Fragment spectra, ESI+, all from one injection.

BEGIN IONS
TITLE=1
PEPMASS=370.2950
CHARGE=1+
59.0611 6
85.1015 5 C6H13+
88.1112 5
89.0613 4
95.0852 5 C7H11+
121.0674 20
133.0889 5
149.0595 4 C9H9O2+
165.0908 17 C10H13O2+
227.1281 100 C12H19O4+ (C9H21N lost)
238.1559 6
247.1968 5
281.2611 7
285.2428 4 C17H33O3+ (C4H7NO lost)
335.2983 21
352.3243 5
352.3756 5
353.2709 5
353.2842 9
353.3072 5
353.3331 4
370.2948 89 C21H40NO4+ (precursor)
END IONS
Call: The ion is C21H40NO4+. Estimated probability 1.00. Elutes at 1.6 min.
Structure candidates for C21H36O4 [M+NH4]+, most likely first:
  2-[2-[2-(4-nonylphenoxy)ethoxy]ethoxy]ethanol, CCCCCCCCCc1ccc(OCCOCCOCCO)cc1 8%
  CCCCCCC(C)(C)c1ccc(OCCOCCOCCO)cc1 7%
  something else 85%

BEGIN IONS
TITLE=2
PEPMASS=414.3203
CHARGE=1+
59.0633 4
71.0863 4 C5H11+
88.1115 6
121.0639 13 C8H9O+
133.0803 4
165.0924 11
177.1147 5
183.1005 3
209.1124 3
247.2042 3
271.1550 93 C14H23O5+ (C9H21N lost)
291.2338 5
294.1901 5
301.1398 10
337.2807 4
355.2838 3
361.2896 3
361.3099 4
379.2842 4 C23H39O4+ (H2O + NH3 lost)
379.3122 12
397.2937 99 C23H41O5+ (NH3 lost)
414.3190 100 C23H44NO5+ (precursor)
END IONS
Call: C23H44NO5+; most likely C23H40O5 as [M+NH4]+. No structure assigned. Estimated probability 0.93. Elutes at 1.6 min.
Structure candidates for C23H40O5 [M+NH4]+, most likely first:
  CCCCCCC(C)(C)c1ccc(OCCOCCOCCOCCO)cc1 31%
  nonoxynol 4, CCCCCCCCCc1ccc(OCCOCCOCCOCCO)cc1 18%
  CC(C)CCCCCCc1ccc(OCCOCCOCCOCCO)cc1 5%
  CCCCCC(C)(CC)c1ccc(OCCOCCOCCOCCO)cc1 3%
  something else 43%

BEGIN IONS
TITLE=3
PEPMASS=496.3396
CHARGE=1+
86.0979 2
104.1079 8
124.9995 2 C2H6O4P+
166.0628 1
184.0733 37 C5H15NO4P+
258.1105 1
313.2748 3 C19H37O3+ (C5H14NO4P lost)
419.2590 1
478.3307 18 C24H49NO6P+ (H2O lost)
494.7615 1
496.3398 100 C24H51NO7P+ (precursor)
END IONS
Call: Fragments are those of a lysophosphatidylcholine. Mass fits LPC 16:0, C24H50NO7P, as [M+H]+. Elutes at 1.6 min.

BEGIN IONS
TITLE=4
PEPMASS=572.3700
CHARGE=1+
86.0942 1
89.0613 1
104.1059 1
125.0013 2
184.0728 35 C5H15NO4P+
215.1287 4 C11H19O4+
283.2623 6 C18H35O2+
317.1184 1
367.2942 1
416.9696 1
468.2159 1
509.1903 1
513.2391 1
514.2432 1
514.2645 1
554.3489 3
555.4020 1
572.3704 100 C30H55NO7P+ (precursor)
END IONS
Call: [M+H]+ of LPC 22:4, C30H54NO7P (rule-based lipid annotation). Double-bond position and branching are not determined. Elutes at 1.7 min.

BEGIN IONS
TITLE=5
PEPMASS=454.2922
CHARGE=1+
62.0615 1
216.0613 2
282.2799 4 C18H36NO+ (C3H9O6P lost)
313.2733 63 C19H37O3+ (C2H8NO4P lost)
393.2382 4 C19H38O6P+ (C2H7NO lost)
413.2628 1
436.2809 23 C21H43NO6P+ (H2O lost)
437.3699 3
454.2920 100 C21H45NO7P+ (precursor)
END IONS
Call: Fragments are those of a lysophosphatidylethanolamine. Mass fits LPE 16:0, C21H44NO7P, as [M+H]+. Elutes at 1.7 min.

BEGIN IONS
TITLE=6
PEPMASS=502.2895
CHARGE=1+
89.0594 1
120.9665 2
133.0861 1
164.0095 4
195.0042 1
215.1153 1
291.2311 1
339.2883 13
359.1972 1
361.2747 1
405.3605 5
422.3873 1
422.4104 1
441.2441 3
443.2784 4
459.2470 24 C21H41NaO7P+ (C2H5N lost)
467.3249 1
485.2936 1
485.3207 2
485.3612 1
502.2902 100 C23H46NNaO7P+ (precursor)
END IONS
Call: Tentative: LPE 18:1 (C23H46NO7P, [M+Na]+). The chain is known only by its carbons and double bonds. Compound class: lysophosphatidylethanolamine. Elutes at 1.7 min.

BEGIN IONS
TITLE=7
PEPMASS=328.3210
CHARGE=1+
69.0705 3
83.0866 2
95.0865 3
109.1009 5 C8H13+
111.1152 2
123.1157 4
137.1318 4
149.1315 3
151.1465 6
163.1441 2
165.1615 2
179.1819 2
191.1761 3
233.2273 3
251.2375 2
275.2732 2
310.3065 6
310.3280 2
310.3503 2
311.2509 3
311.2941 100 C20H39O2+ (NH3 lost)
328.3211 18 C20H42NO2+ (precursor)
END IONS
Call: The ion is C20H42NO2+. Another ion of the same compound would help confirm this. Estimated probability 0.95. Elutes at 1.8 min.

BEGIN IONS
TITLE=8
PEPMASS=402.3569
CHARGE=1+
127.1110 3
283.2628 78 C18H35O2+ (C5H13NO2 lost)
343.1936 13
385.3113 1
402.3581 100 C23H48NO4+ (precursor)
END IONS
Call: The ion is C23H48NO4+. Estimated probability 0.96. Elutes at 1.8 min.

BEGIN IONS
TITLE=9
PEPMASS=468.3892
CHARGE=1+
57.0723 1
71.0883 1
89.0600 4
133.0843 6
151.0986 1
177.1118 4
195.1212 1
213.2207 1
221.1343 1
257.2435 1
257.2573 1
265.1580 1
283.1756 12 C12H27O7+ (C12H27N lost)
301.2698 2
327.2896 2
415.3170 1
433.3108 1
451.3630 63 C24H51O7+ (NH3 lost)
468.3875 100 C24H54NO7+ (precursor)
END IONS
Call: C24H54NO7+; most likely C24H50O7 as [M+NH4]+. No structure assigned. Class: Organooxygen compounds. Estimated probability 0.93. Elutes at 1.8 min.
Structure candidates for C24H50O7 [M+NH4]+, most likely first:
  Hexaethylene glycol monododecyl ether, CCCCCCCCCCCCOCCOCCOCCOCCOCCOCCO 45%
  CCCCCCCCCCC(C)OCCOCCOCCOCCOCCOCCO (in silico) 4%
  CCCCCCCC(CCCC)OCCOCCOCCOCCOCCOCCO 3%
  something else 48%

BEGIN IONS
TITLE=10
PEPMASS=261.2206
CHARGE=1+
69.0711 1
77.0413 3
98.9735 8
107.0499 63 C7H7O+ (C11H22 lost)
121.0254 3
121.0632 2
135.0794 100 C9H11O+ (C9H18 lost)
140.0010 4
149.0579 5
149.0950 7 C10H13O+ (C8H16 lost)
158.9977 3
159.0214 2
160.0331 1
163.1118 71 C11H15O+ (C7H14 lost)
173.0978 3
177.1289 10
191.1417 16 C13H19O+ (C5H10 lost)
201.0666 4
205.1555 8
220.0514 2
226.1652 1
261.2201 72 C18H29O+ (precursor)
END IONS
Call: The ion is C18H29O+. Estimated probability 0.96. Elutes at 1.8 min.

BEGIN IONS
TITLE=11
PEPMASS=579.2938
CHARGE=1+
282.2799 5
283.2794 5
300.2886 5
301.1400 100 C16H22NaO4+
301.2929 2
301.3205 2
457.2239 3
458.2051 6
519.2562 3
519.2840 1
579.2908 19 C32H44NaO8+ (precursor)
END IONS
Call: The ion is C32H44NaO8+. Estimated probability 0.93. Elutes at 1.9 min.

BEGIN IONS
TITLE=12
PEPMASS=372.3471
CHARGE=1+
59.0626 2
85.1015 1
88.1127 1
91.0544 1
123.1171 1
233.1562 1
277.2237 1
283.2638 71 C18H35O2+ (C4H11NO lost)
295.2678 1
305.2458 3
319.2315 1
319.2593 2
319.2996 1
323.2510 2
337.2712 1
337.3140 5
354.3725 2
355.1149 7
355.2073 1
355.2839 6
355.3185 2
372.3487 100 C22H46NO3+ (precursor)
END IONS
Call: The ion is C22H46NO3+. Estimated probability 0.97. Elutes at 1.9 min.
Structure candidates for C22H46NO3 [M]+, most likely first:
  2-hexadecanoyloxyethyl-(2-hydroxyethyl)-dimethylazanium, CCCCCCCCCCCCCCCC(=O)OCC[N+](C)(C)CCO 30%
  something else 70%

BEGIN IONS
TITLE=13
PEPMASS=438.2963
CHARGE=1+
155.0106 1 C3H8O5P+
239.1484 1
266.2833 26 C18H36N+ (C3H9O6P lost)
284.2956 13 C18H38NO+ (C3H7O5P lost)
319.1927 1
364.2584 4
378.2272 1
395.2610 2
420.2868 11 C21H43NO5P+ (H2O lost)
421.3526 4
438.2983 100 C21H45NO6P+ (precursor)
END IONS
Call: C21H44NO6P, [M+H]+: LPE O-16:1 or an isomer (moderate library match). Double-bond position and branching are not determined. Compound class: ether lysophosphatidylethanolamine. Elutes at 2.0 min.

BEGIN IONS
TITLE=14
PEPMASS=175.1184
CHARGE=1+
60.0586 10
70.0672 49
70.0989 1
71.0533 3
72.0815 1 C4H10N+ (C2H5N3O2 lost)
88.0743 1
98.0578 1
112.0850 2
114.1050 1
116.0710 13 C5H10NO2+ (piece *CCCC(N)C(=O)O)
130.0981 11 C5H12N3O+ (CH3NO lost)
132.9857 1
133.0971 2
140.0823 1
141.0677 1
145.0812 1
147.0762 1
157.1084 2 C6H13N4O+ (H2O lost)
158.0935 9
175.1189 100 C6H15N4O2+ (precursor)
END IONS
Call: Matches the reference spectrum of Arginine. Formula C6H14N4O2, ion [M+H]+, structure N=C(N)NCCCC(N)C(=O)O. Compound class: Organic acids and derivatives / Carboxylic acids and derivatives. Elutes at 2.2 min.

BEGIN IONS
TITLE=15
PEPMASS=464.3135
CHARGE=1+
155.0081 1
173.0214 1
292.3004 24 C20H38N+ (C3H9O6P lost)
310.3100 16 C20H40NO+ (C3H7O5P lost)
390.2787 3
446.3033 15 C23H45NO5P+ (H2O lost)
464.3142 100 C23H47NO6P+ (precursor)
END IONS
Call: [M+H]+ of LPE O-18:2, C23H46NO6P. Estimated probability 0.95. Elutes at 2.3 min.

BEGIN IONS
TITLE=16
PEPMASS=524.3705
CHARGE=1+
86.0973 1
104.1074 5 C5H14NO+
124.9994 1 C2H6O4P+
184.0729 25 C5H15NO4P+
258.1113 1
341.3054 2 C21H41O3+ (C5H14NO4P lost)
447.2877 1
506.3614 13 C26H53NO6P+ (H2O lost)
522.7036 1
524.3708 100 C26H55NO7P+ (precursor)
END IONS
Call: [M+H]+ of LPC 18:0, C26H54NO7P (rule-based lipid annotation). Elutes at 2.4 min.

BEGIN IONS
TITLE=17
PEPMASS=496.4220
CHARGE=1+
89.0599 4
93.0555 1
133.0854 7
177.1125 7
184.0737 5
195.1231 1
218.1380 1 C10H20NO4+
239.1520 1
283.1741 35 C12H27O7+
317.3006 6
414.2653 2
435.2104 2
436.2253 1
452.1709 1
461.3999 3
478.2261 3
478.3274 4
479.3901 17
479.4689 1
479.4905 2
494.8737 1
496.4234 100 C26H58NO7+ (precursor)
END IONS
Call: C26H58NO7+; most likely C26H54O7 as [M+NH4]+. No structure assigned. Class: Organooxygen compounds. Estimated probability 0.94. Elutes at 2.5 min.
Structure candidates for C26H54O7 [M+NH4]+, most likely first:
  3,6,9,12,15,18-Hexaoxadotriacontan-1-ol, CCCCCCCCCCCCCCOCCOCCOCCOCCOCCOCCO 30%
  CCCCCCCCCCCCC(C)OCCOCCOCCOCCOCCOCCO (in silico) 7%
  something else 63%

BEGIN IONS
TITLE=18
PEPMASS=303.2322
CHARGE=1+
57.0706 4 C4H9+
59.0648 4
83.0849 5 C6H11+
93.0322 2
121.0286 20 C7H5O2+ (C13H26 lost)
121.0610 4
123.1251 3
135.0773 5
147.0741 7
149.0592 51 C9H9O2+ (C11H22 lost)
163.0763 3
177.0890 7
191.1097 9
203.1461 7
233.1545 7 C15H21O2+ (C5H10 lost)
250.1874 3
262.2748 4
285.1613 6
285.2078 2
286.1383 2
286.1895 3
303.2307 100 C20H31O2+ (precursor)
END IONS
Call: The ion is C20H31O2+. Estimated probability 0.98. Elutes at 2.7 min.

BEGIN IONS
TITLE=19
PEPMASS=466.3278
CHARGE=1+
155.0109 1
294.3163 23 C20H40N+ (C3H9O6P lost)
312.3260 11 C20H42NO+ (C3H7O5P lost)
347.2231 1
392.2903 2 C20H43NO4P+ (C3H6O2 lost)
448.3171 10 C23H47NO5P+ (H2O lost)
449.3789 2
466.3279 100 C23H49NO6P+ (precursor)
END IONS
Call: C23H49NO6P+; most likely C23H48NO6P as [M+H]+. No structure assigned. Class: Glycerophospholipids. Estimated probability 0.98. Elutes at 2.8 min.

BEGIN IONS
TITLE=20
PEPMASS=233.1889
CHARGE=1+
69.0693 2
73.0112 1
77.0396 6
79.0564 3
91.0555 2
93.0691 1
107.0493 79 C7H7O+ (C9H18 lost)
115.0593 3
121.0602 1
121.0705 5
124.0866 3
135.0804 85 C9H11O+ (C7H14 lost)
149.0970 13
156.0700 2
157.0637 1
163.1117 100 C11H15O+ (C5H10 lost)
177.1241 2
177.1343 5
197.1037 2
198.0778 2
215.9745 2
233.1906 80 C16H25O+ (precursor)
END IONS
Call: The ion is C16H25O+. Estimated probability 1.00. Elutes at 2.8 min.

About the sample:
Organism: Mus musculus
Time: 24 weeks of age
Treatment: high-fat diet, diet reversed to control
Material: sciatic nerve
Strain: C57BL/6
Dataset: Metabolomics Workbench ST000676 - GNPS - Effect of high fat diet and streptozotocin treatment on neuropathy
